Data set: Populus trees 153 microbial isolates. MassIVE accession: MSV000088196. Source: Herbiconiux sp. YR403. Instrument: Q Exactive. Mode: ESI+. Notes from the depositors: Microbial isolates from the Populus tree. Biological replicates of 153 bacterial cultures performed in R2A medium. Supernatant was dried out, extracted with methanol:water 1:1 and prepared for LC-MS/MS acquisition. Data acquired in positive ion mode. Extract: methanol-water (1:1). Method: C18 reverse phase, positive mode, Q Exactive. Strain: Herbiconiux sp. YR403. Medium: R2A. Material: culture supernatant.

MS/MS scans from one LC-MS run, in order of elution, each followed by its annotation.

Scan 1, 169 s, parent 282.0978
  282.097 / 100 C13H16NO6+ precursor
  192.066 / 90 C10H10NO3+ (loss of C3H6O3)
  164.071 / 74 C9H10NO2+
  210.076 / 72 C10H12NO4+ (loss of C3H4O2)
  220.061 / 24 C11H10NO4+ (loss of C2H6O2)
  238.071 / 21 C11H12NO5+ (loss of C2H4O)
  236.092 / 19 C12H14NO4+ (loss of CH2O2)
  182.081 / 10 C9H12NO3+
  166.086 / 9 C9H12NO2+
  218.081 / 8 C12H12NO3+ (loss of CH2O2 + H2O)
  138.055 / 5 C7H8NO2+
  264.087 / 5 C13H14NO5+ (loss of H2O)
  193.069 / 4
  211.080 / 3
  165.074 / 3
Annotation: Ion formula C13H16NO6+; adduct and structure open. (p = 1.00)

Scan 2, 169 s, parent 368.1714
  304.155 / 100 C17H22NO4+ (loss of CH2O2 + H2O)
  332.150 / 36 C18H22NO5+ (loss of 2 H2O)
  276.160 / 30 C16H22NO3+ (loss of C2H4O4)
  322.165 / 29 C17H24NO5+ (loss of CH2O2)
  350.161 / 26 C18H24NO6+ (loss of H2O)
  286.144 / 21 C17H20NO3+ (loss of CH6O4)
  175.076 / 20 C11H11O2+
  182.081 / 19 C9H12NO3+
  192.102 / 13 C11H14NO2+
  368.170 / 13 C18H26NO7+ precursor
  116.034 / 13 C4H6NO3+
  236.092 / 11 C12H14NO4+
  350.125 / 10
  305.160 / 10
  188.071 / 9 C11H10NO2+
  172.097 / 9 C8H14NO3+
  208.097 / 8 C11H14NO3+
  218.082 / 8 C12H12NO3+
  206.081 / 8 C11H12NO3+
  304.119 / 7 C16H18NO5+ (loss of C2H8O2)
  129.070 / 7 C10H9+
  258.149 / 7 C16H20NO2+
  198.113 / 6 C10H16NO3+
  132.102 / 6 C6H14NO2+
  351.158 / 6
  126.055 / 6
  288.160 / 5 C17H22NO3+ (loss of CH4O4)
  321.144 / 5
  322.130 / 5 C16H20NO6+ (loss of C2H6O)
  327.104 / 4
  323.168 / 4
  268.134 / 4 C17H18NO2+
  202.086 / 4 C12H12NO2+
  193.105 / 4
  240.139 / 4
  142.086 / 4
Annotation: Ion C18H26NO7+, likely [M+H]+ of C18H25NO7; structure open. (p = 0.97)

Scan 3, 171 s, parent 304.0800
  304.080 / 100 C13H15NNaO6+ precursor
  260.090 / 60 C12H15NNaO4+ (loss of CO2)
  286.071 / 31
  179.034 / 22 C9H7O4+
  126.055 / 21
  258.124 / 12
  286.107 / 10
  192.066 / 10 C10H10NO3+
  151.039 / 7 C8H7O3+
  286.155 / 7
  262.071 / 7 C13H12NO5+ (loss of H3NaO)
  202.048 / 6 C9H9NNaO3+
  175.076 / 6 C11H11O2+
  261.093 / 5
  160.037 / 5 C7H7NNaO2+
  276.160 / 5
  216.064 / 4 C10H11NNaO3+ (loss of C3H4O3)
  220.061 / 3 C11H10NO4+ (loss of C2H5NaO2)
  244.061 / 3 C13H10NO4+ (loss of H5NaO2)
  188.069 / 3 C9H11NNaO2+
  287.075 / 3
  203.056 / 3 C8H11O6+
  287.139 / 3
  232.085 / 3
  164.071 / 2
  258.112 / 2
  258.076 / 2
  204.090 / 2
  276.087 / 2
  129.070 / 2
  234.075 / 2
  144.066 / 2
  268.061 / 2
  287.104 / 2
  192.102 / 2
  259.144 / 2
Annotation: Ion formula C13H15NNaO6+; adduct and structure open. This ion alone may not settle the call. (p = 0.95)
